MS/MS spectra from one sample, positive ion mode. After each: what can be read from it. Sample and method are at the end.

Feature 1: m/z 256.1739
strong (>30%): 133.086 [C6H13O3+ (piece *CCOCCOCCO)] 89.060 [C4H9O2+ (piece *CCOCCO)]
medium (5-30%): 239.149 [C10H23O6+ loss of NH3] 177.112 [C8H17O4+ (piece *CCOCCOCCOCCO)]
weak (<5%): 195.122 151.096 [C6H15O4+ (piece *OCCOCCOCCO)]
Interpretation: C10H22O6, seen as [M+NH4]+; assigned to pentaethylene glycol, OCCOCCOCCOCCOCCO. Likely class: Organooxygen compounds. Observed at 289 s.
Chance of each structure for C10H22O6 [M+NH4]+: pentaethylene glycol, OCCOCCOCCOCCOCCO 0.91 | not listed 0.09

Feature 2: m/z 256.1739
strong (>30%): 133.086 [C6H13O3+ (piece *CCOCCOCCO)] 89.060 [C4H9O2+ (piece *CCOCCO)]
medium (5-30%): 239.149 [C10H23O6+ loss of NH3] 177.112 [C8H17O4+ (piece *CCOCCOCCOCCO)]
weak (<5%): 195.123 151.096
Interpretation: C10H22O6, seen as [M+NH4]+; assigned to pentaethylene glycol, OCCOCCOCCOCCOCCO. Likely class: Organooxygen compounds. Observed at 289 s.
Chance of each structure for C10H22O6 [M+NH4]+: pentaethylene glycol, OCCOCCOCCOCCOCCO 0.91 | not listed 0.09

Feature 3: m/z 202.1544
strong (>30%): 131.118 [C6H15N2O+ loss of C3H5NO] 86.061 [C4H8NO+ loss of C5H12N2O]
medium (5-30%): 202.154 [precursor] 157.097 [C7H13N2O2+ loss of C2H7N] 129.102 [C6H13N2O+ loss of C3H7NO] 103.123 74.061 [C3H8NO+ loss of C6H12N2O]
weak (<5%): 97.065 86.097
Interpretation: Level 3: related to the [M+H]+ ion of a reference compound, CC=C(C)C(=O)NCCCNCCCCNC=O, with -C4H6 (-54.0470 Da). (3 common, 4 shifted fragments) Formula C9H19N3O2, [M+H]+. The scaffold is a hypothesis. Observed at 284 s.

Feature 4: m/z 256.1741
strong (>30%): 133.086 [C6H13O3+ (piece *CCOCCOCCO)] 89.060 [C4H9O2+ (piece *CCOCCO)]
medium (5-30%): 239.149 [C10H23O6+ loss of NH3] 177.112 [C8H17O4+ (piece *CCOCCOCCOCCO)]
weak (<5%): 195.122 [C8H19O5+ (piece *OCCOCCOCCOCCO)] 151.096 [C6H15O4+ (piece *OCCOCCOCCO)]
Interpretation: C10H22O6, seen as [M+NH4]+; assigned to pentaethylene glycol, OCCOCCOCCOCCOCCO. Likely class: Organooxygen compounds. Observed at 287 s.
Chance of each structure for C10H22O6 [M+NH4]+: pentaethylene glycol, OCCOCCOCCOCCOCCO 0.91 | not listed 0.09

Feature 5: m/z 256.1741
strong (>30%): 133.086 [C6H13O3+ (piece *CCOCCOCCO)] 89.060 [C4H9O2+ (piece *CCOCCO)]
medium (5-30%): 239.149 [C10H23O6+ loss of NH3] 177.112 [C8H17O4+ (piece *CCOCCOCCOCCO)]
weak (<5%): 195.122 151.096 [C6H15O4+ (piece *OCCOCCOCCO)]
Interpretation: C10H22O6, seen as [M+NH4]+; assigned to pentaethylene glycol, OCCOCCOCCOCCOCCO. Likely class: Organooxygen compounds. Observed at 287 s.
Chance of each structure for C10H22O6 [M+NH4]+: pentaethylene glycol, OCCOCCOCCOCCOCCO 0.91 | not listed 0.09

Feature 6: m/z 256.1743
strong (>30%): 133.086 [C6H13O3+ (piece *CCOCCOCCO)] 89.060 [C4H9O2+ (piece *CCOCCO)]
medium (5-30%): 239.149 [C10H23O6+ loss of NH3] 177.112 [C8H17O4+ (piece *CCOCCOCCOCCO)]
weak (<5%): 195.122 [C8H19O5+ (piece *OCCOCCOCCOCCO)] 151.096 [C6H15O4+ (piece *OCCOCCOCCO)]
Interpretation: C10H22O6, seen as [M+NH4]+; assigned to pentaethylene glycol, OCCOCCOCCOCCOCCO. Likely class: Organooxygen compounds. Observed at 286 s.
Chance of each structure for C10H22O6 [M+NH4]+: pentaethylene glycol, OCCOCCOCCOCCOCCO 0.91 | not listed 0.09

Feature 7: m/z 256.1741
strong (>30%): 133.086 [C6H13O3+ (piece *CCOCCOCCO)] 89.060 [C4H9O2+ (piece *CCOCCO)]
medium (5-30%): 239.149 [C10H23O6+ loss of NH3] 177.112 [C8H17O4+ (piece *CCOCCOCCOCCO)]
weak (<5%): 195.123 [C8H19O5+ (piece *OCCOCCOCCOCCO)] 151.097 [C6H15O4+ (piece *OCCOCCOCCO)]
Interpretation: C10H22O6, seen as [M+NH4]+; assigned to pentaethylene glycol, OCCOCCOCCOCCOCCO. Likely class: Organooxygen compounds. Observed at 288 s.
Chance of each structure for C10H22O6 [M+NH4]+: pentaethylene glycol, OCCOCCOCCOCCOCCO 0.91 | not listed 0.09

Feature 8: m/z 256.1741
strong (>30%): 133.086 [C6H13O3+ (piece *CCOCCOCCO)] 89.060 [C4H9O2+ (piece *CCOCCO)]
medium (5-30%): 239.148 [C10H23O6+ loss of NH3] 177.112 [C8H17O4+ (piece *CCOCCOCCOCCO)]
weak (<5%): 195.122 151.096 [C6H15O4+ (piece *OCCOCCOCCO)]
Interpretation: C10H22O6, seen as [M+NH4]+; assigned to pentaethylene glycol, OCCOCCOCCOCCOCCO. Likely class: Organooxygen compounds. Observed at 290 s.
Chance of each structure for C10H22O6 [M+NH4]+: pentaethylene glycol, OCCOCCOCCOCCOCCO 0.91 | not listed 0.09

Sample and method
Source given for the study: environmental samples
Method: carboxylic derivatization
Study: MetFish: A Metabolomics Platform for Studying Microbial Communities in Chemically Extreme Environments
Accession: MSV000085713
